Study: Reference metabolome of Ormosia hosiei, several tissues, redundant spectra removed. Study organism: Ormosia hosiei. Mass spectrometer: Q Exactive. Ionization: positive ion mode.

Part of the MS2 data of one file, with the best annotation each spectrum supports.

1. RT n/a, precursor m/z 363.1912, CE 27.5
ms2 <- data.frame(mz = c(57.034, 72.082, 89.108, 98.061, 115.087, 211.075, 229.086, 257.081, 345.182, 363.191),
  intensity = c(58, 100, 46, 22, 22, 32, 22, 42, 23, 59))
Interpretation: Ion C19H27N2O5+, likely [M+H]+ of C19H26N2O5; structure open. Estimated probability 0.93.
Assigned peaks: m/z 363.191 precursor; m/z 345.182 C19H25N2O4+ loss of H2O; m/z 229.086 C14H13O3+ loss of C5H14N2O2; m/z 115.087 C5H11N2O+; m/z 98.061 C5H8NO+; m/z 89.108 C4H13N2+; m/z 72.082 C4H10N+; m/z 57.034 C3H5O+

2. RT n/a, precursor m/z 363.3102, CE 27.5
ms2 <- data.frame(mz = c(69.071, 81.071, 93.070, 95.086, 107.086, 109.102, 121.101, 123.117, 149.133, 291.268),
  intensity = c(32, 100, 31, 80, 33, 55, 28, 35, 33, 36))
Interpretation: Ion C20H43O5+, likely [M+H]+ of C20H42O5; structure open. Estimated probability 0.93.
Assigned peaks: m/z 291.268 C20H35O+ loss of H8O4; m/z 149.133 C11H17+; m/z 123.117 C9H15+; m/z 121.101 C9H13+; m/z 109.102 C8H13+; m/z 107.086 C8H11+; m/z 95.086 C7H11+; m/z 93.070 C7H9+; m/z 81.071 C6H9+; m/z 69.071 C5H9+

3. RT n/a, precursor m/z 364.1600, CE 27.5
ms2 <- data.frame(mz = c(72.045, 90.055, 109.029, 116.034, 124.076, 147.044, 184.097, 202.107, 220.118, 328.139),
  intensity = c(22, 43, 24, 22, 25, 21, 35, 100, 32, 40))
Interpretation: The ion is C15H26NO9+. Estimated probability 1.00.
Assigned peaks: m/z 328.139 C15H22NO7+ loss of 2 H2O; m/z 220.118 C9H18NO5+ loss of C6H8O4; m/z 202.107 C9H16NO4+ loss of C6H10O5; m/z 184.097 C9H14NO3+ loss of C6H12O6; m/z 147.044 C9H7O2+; m/z 124.076 C7H10NO+; m/z 116.034 C4H6NO3+; m/z 109.029 C6H5O2+; m/z 90.055 C3H8NO2+; m/z 72.045 C3H6NO+

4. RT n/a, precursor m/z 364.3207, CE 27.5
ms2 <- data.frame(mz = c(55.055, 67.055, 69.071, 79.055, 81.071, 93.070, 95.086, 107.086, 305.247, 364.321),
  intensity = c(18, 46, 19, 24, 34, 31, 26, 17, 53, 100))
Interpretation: Ion C23H42NO2+, likely [M]+ of C23H42NO2; structure open. Likely class: Organonitrogen compounds. Estimated probability 0.94.
Assigned peaks: m/z 364.321 precursor; m/z 305.247 C20H33O2+ loss of C3H9N; m/z 107.086 C8H11+; m/z 95.086 C7H11+; m/z 93.070 C7H9+; m/z 81.071 C6H9+; m/z 79.055 C6H7+; m/z 69.071 C5H9+; m/z 67.055 C5H7+; m/z 55.055 C4H7+

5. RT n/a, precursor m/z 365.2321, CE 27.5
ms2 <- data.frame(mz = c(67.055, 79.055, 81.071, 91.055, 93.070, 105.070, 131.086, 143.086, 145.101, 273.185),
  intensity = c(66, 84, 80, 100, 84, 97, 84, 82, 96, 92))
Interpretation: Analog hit: 4-acetyloxy-8-(3-oxo-2-pent-2-enylcyclopenten-1-yl)octanoic acid | CCC=CCC1=C(CCCCC(CCC(=O)O)OC(C)=O)CCC1=O | [M+H]+ | delta +14.0157 | +CH2. So [M+H]+ of C21H32O5. Reads as one more CH2 (methylated form or homolog). The link is tentative.
Assigned peaks: m/z 145.101 C11H13+; m/z 143.086 C11H11+; m/z 131.086 C10H11+; m/z 105.070 C8H9+; m/z 93.070 C7H9+; m/z 91.055 C7H7+; m/z 81.071 C6H9+; m/z 79.055 C6H7+; m/z 67.055 C5H7+
